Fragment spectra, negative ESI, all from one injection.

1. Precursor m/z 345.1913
[57.034,21] C3H5O-
[59.014,100] C2H3O2-
[87.009,20] C3H3O3-
[112.142,14]
[113.061,22] C6H9O2-
[249.741,16]
Annotation?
The ion is C17H29O7-. Elutes at 672 s. Energy setting: 30.

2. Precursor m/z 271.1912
[57.035,36] C3H5O-
[59.014,39] C2H3O2-
[87.009,29] C3H3O3-
[87.045,21] C4H7O2-
[136.165,23]
[142.855,23]
[225.185,27] C14H25O2- (loss of CH2O2)
[227.129,28] C12H19O4- (loss of C3H8)
[271.192,100] C15H27O4- (precursor)
What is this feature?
The ion is C15H27O4-. Elutes at 671 s. Energy setting: 30.

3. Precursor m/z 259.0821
[59.014,40] C2H3O2-
[70.899,11]
[87.008,100] C3H3O3-
[99.045,17] C5H7O2-
[143.071,15] C7H11O3-
[211.251,14]
Best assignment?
The ion is C11H15O7-. Elutes at 673 s. Energy setting: 30.

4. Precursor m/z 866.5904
[168.044,5] C4H11NO4P-
[259.243,8] C19H31-
[281.249,51] C18H33O2-
[283.265,6]
[301.217,7] C20H29O2-
[303.233,100] C20H31O2-
[304.237,7]
[506.327,6]
[792.555,24] C45H79NO8P- (loss of C3H6O2)
What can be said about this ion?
phosphatidylcholine; PC 18:1_20:4; C46H82NO8P; [M+CH3COO]-. Elutes at 672 s. Energy setting: 30.

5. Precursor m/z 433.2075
[59.014,100] C2H3O2-
[87.009,46] C3H3O3-
[97.066,20] C6H9O-
[99.045,23] C5H7O2-
[101.991,17]
[134.894,17]
[137.060,16]
[143.072,17] C7H11O3-
[244.977,27]
[322.256,16]
What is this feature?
The ion is C20H33O10-. Elutes at 672 s. Energy setting: 30.

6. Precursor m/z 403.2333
[57.035,25] C3H5O-
[59.014,100] C2H3O2-
[60.013,18]
[62.018,17]
[97.066,28] C6H9O-
[99.045,21] C5H7O2-
[113.060,26] C6H9O2-
[351.321,22]
Identity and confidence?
The ion is C20H35O8-. Elutes at 671 s. Energy setting: 30.

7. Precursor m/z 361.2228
[57.035,23] C3H5O-
[59.014,100] C2H3O2-
[113.061,19] C6H9O2-
[209.862,14]
What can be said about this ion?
The ion is C18H33O7-. Elutes at 674 s. Energy setting: 30.

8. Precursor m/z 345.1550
[59.014,100] C2H3O2-
[62.025,16]
[73.054,19]
[87.009,18] C3H3O3-
[113.061,20] C6H9O2-
[216.150,17]
[345.154,34] C16H25O8- (precursor)
Which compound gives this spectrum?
The ion is C16H25O8-. Elutes at 669 s. Energy setting: 30.

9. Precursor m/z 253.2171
[57.064,9]
[166.981,9]
[209.154,51] C13H21O2- (loss of C3H8)
[253.217,100] C16H29O2- (precursor)
What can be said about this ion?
The ion is C16H29O2-. Possibly formed in the source. Elutes at 674 s. Energy setting: 30.

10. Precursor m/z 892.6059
[281.249,73] C18H33O2-
[303.234,20] C20H31O2-
[305.250,56]
[307.265,21] C20H35O2-
[329.248,100] C22H33O2-
[329.291,15]
[818.563,29]
What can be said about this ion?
Likely formula C48H84NO8P ([M+CH3COO]-, ion C50H87NO10P-). Likely class: Glycerophospholipids. Elutes at 672 s. Energy setting: 30.

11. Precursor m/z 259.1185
[59.014,67] C2H3O2-
[87.008,96] C3H3O3-
[99.046,35] C5H7O2-
[99.932,19]
[111.082,28] C7H11O-
[143.072,28] C7H11O3-
[259.119,100] C12H19O6- (precursor)
What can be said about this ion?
The ion is C12H19O6-. Elutes at 669 s. Energy setting: 30.

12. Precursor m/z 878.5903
[168.043,5] C4H11NO4P-
[224.069,3]
[257.227,18] C19H29-
[295.264,56] C19H35O2-
[296.268,4]
[301.217,100] C20H29O2-
[302.221,7]
[520.341,13] C26H51NO7P-
[804.555,24] C46H79NO8P- (loss of C3H6O2)
[805.561,5]
What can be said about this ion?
Lipid: PC 19:1_20:5 (C47H82NO8P, [M+CH3COO]-). Double-bond positions are not determined. Elutes at 673 s. Energy setting: 30.

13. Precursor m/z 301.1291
[53.929,20]
[57.035,21] C3H5O-
[59.014,100] C2H3O2-
[87.009,46] C3H3O3-
[196.122,22]
[296.193,20]
[301.131,27] C14H21O7- (precursor)
What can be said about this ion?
The ion is C14H21O7-. Elutes at 674 s. Energy setting: 30.

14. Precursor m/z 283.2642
[57.035,1] C3H5O-
[61.973,1]
[83.050,1] C5H7O-
[112.023,1]
[283.264,100] C18H35O2- (precursor)
Best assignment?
The ion is C18H35O2-. Possibly formed in the source. Elutes at 673 s. Energy setting: 30.

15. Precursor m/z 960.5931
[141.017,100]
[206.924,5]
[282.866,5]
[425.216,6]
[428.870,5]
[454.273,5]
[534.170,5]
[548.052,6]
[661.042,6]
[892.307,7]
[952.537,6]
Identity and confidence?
Unassigned. Elutes at 669 s. Energy setting: 30.

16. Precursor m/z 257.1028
[59.014,39] C2H3O2-
[70.074,34]
[73.030,35] C3H5O2-
[87.009,53] C3H3O3-
[95.951,34]
[125.062,37] C7H9O2-
[153.092,53] C9H13O2-
[197.082,39] C10H13O4- (loss of C2H4O2)
[213.114,51] C11H17O4- (loss of CO2)
[257.104,100] C12H17O6- (precursor)
What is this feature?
The ion is C12H17O6-. Elutes at 669 s. Energy setting: 30.

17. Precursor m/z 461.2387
[54.932,16]
[57.035,32] C3H5O-
[59.014,100] C2H3O2-
[97.066,26] C6H9O-
[113.061,17] C6H9O2-
Identity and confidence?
Tentative composition C22H37O10-. Elutes at 671 s. Energy setting: 30.

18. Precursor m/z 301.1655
[59.014,100] C2H3O2-
[65.942,18]
[87.009,40] C3H3O3-
[125.025,18] C6H5O3-
[209.856,22]
[301.167,41] C15H25O6- (precursor)
Best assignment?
The ion is C15H25O6-. Elutes at 672 s. Energy setting: 30.

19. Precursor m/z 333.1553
[59.014,100] C2H3O2-
[87.009,48] C3H3O3-
[183.197,27]
[210.146,27]
[235.890,25]
Annotation?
The ion is C15H25O8-. Elutes at 670 s. Energy setting: 30.

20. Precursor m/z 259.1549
[57.035,21] C3H5O-
[59.014,50] C2H3O2-
[73.029,20] C3H5O2-
[87.009,100] C3H3O3-
[99.045,21] C5H7O2-
[143.071,18] C7H11O3-
[259.156,41] C13H23O5- (precursor)
Best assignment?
The ion is C13H23O5-. Elutes at 674 s. Energy setting: 30.

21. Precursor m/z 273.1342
[57.035,39] C3H5O-
[59.014,100] C2H3O2-
[87.009,62] C3H3O3-
[90.960,21]
[213.078,85] C10H13O5- (loss of C3H8O)
[273.135,84] C13H21O6- (precursor)
Best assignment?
The ion is C13H21O6-. Elutes at 672 s. Energy setting: 30.

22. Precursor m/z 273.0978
[57.035,24] C3H5O-
[59.014,100] C2H3O2-
[87.009,62] C3H3O3-
[169.086,24] C9H13O3-
[213.078,64]
[273.098,40] C12H17O7- (precursor)
Best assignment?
The ion is C12H17O7-. Elutes at 673 s. Energy setting: 30.

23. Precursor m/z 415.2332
[59.014,100] C2H3O2-
[87.009,45] C3H3O3-
[119.000,19]
[143.072,28] C7H11O3-
Identity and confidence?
The ion is C21H35O8-. Elutes at 669 s. Energy setting: 30.

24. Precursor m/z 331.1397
[59.014,100] C2H3O2-
[65.080,9]
[87.009,9] C3H3O3-
[271.119,24] C13H19O6- (loss of C2H4O2)
What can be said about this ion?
The ion is C15H23O8-. Elutes at 670 s. Energy setting: 30.

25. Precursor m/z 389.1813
[59.014,100] C2H3O2-
[65.894,6]
[87.009,9] C3H3O3-
[274.029,7]
What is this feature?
The ion is C18H29O9-. Elutes at 669 s. Energy setting: 30.

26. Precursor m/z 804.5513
[168.043,8] C4H11NO4P-
[203.180,4] C15H23-
[224.069,7] C7H15NO5P-
[255.233,7] C16H31O2-
[257.228,18] C19H29-
[267.233,20] C17H31O2-
[295.264,70] C19H35O2-
[296.268,4]
[301.217,100] C20H29O2-
[302.221,7]
[520.344,8]
[730.541,7]
[804.556,9] C46H79NO8P- (precursor)
Annotation?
Tentative composition C46H79NO8P-. Elutes at 669 s. Energy setting: 30.

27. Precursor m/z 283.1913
[57.034,38] C3H5O-
[83.050,25] C5H7O-
[239.203,33]
[283.193,100] C16H27O4- (precursor)
Best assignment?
The ion is C16H27O4-. Elutes at 672 s. Energy setting: 30.

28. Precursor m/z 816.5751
[168.043,4] C4H11NO4P-
[224.069,3]
[255.233,43] C16H31O2-
[267.233,71] C17H31O2-
[268.236,3]
[279.233,100] C18H31O2-
[280.236,5]
[281.249,4]
[480.309,5] C23H47NO7P-
[492.309,3]
[742.539,39] C41H77NO8P- (loss of C3H6O2)
[743.543,5]
Best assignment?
Lipid: PC 34:2 (C42H80NO8P, [M+CH3COO]-). Only the total of carbons and double bonds is known. Elutes at 675 s. Energy setting: 30.

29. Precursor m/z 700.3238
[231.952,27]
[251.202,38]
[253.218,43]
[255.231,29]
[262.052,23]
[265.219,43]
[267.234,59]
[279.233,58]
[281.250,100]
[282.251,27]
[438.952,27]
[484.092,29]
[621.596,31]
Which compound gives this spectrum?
Unknown. Elutes at 674 s. Energy setting: 30.

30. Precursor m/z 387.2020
[59.014,100] C2H3O2-
[87.009,19] C3H3O3-
[165.199,14]
[183.198,18]
[304.860,16]
[387.202,25] C19H31O8- (precursor)
What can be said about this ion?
The ion is C19H31O8-. Elutes at 669 s. Energy setting: 30.

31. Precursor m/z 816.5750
[168.044,4]
[253.218,12] C16H29O2-
[255.233,17] C16H31O2-
[267.233,100] C17H31O2-
[268.237,4]
[279.233,13] C18H31O2-
[281.248,24] C18H33O2-
[295.264,5] C19H35O2-
[492.312,5]
[742.540,29] C41H77NO8P- (loss of C3H6O2)
[743.551,4]
Annotation?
Fragments are those of a phosphatidylcholine. Mass fits PC 17:1_17:1, C42H80NO8P, as [M+CH3COO]-. Chain lengths come from the fragments; sn-positions and double-bond positions are open. Elutes at 669 s. Energy setting: 30.

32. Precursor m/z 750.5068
[140.012,8] C2H7NO4P-
[196.038,6] C5H11NO5P-
[203.180,4]
[257.227,20] C19H29-
[269.248,68] C17H33O2-
[270.251,4]
[301.217,100] C20H29O2-
[302.221,7]
[466.294,11] C22H45NO7P-
[750.504,11] C42H73NO8P- (precursor)
Best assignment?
Level 3: PE 17:0_20:5 | C42H74NO8P | [M-H]-. Elutes at 670 s. Energy setting: 30.

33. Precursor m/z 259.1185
[59.014,62] C2H3O2-
[87.009,99] C3H3O3-
[99.045,20] C5H7O2-
[111.082,14] C7H11O-
[143.071,17] C7H11O3-
[145.052,13]
[161.109,14]
[259.119,100] C12H19O6- (precursor)
Annotation?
The ion is C12H19O6-. Elutes at 675 s. Energy setting: 30.

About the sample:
Sample origin: Caenorhabditis elegans
Instrument: Thermo Orbitrap ID-X Tribrid
Preparation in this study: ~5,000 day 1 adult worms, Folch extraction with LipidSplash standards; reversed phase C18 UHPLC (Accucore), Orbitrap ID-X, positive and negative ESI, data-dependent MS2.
Sample metadata: material: whole worms (day 1 adults); medium: NGM plates with OP50, 51 mM NaCl; genotype: wild type; method: negative mode lipidomics, C18; time: day 1 adult
Title: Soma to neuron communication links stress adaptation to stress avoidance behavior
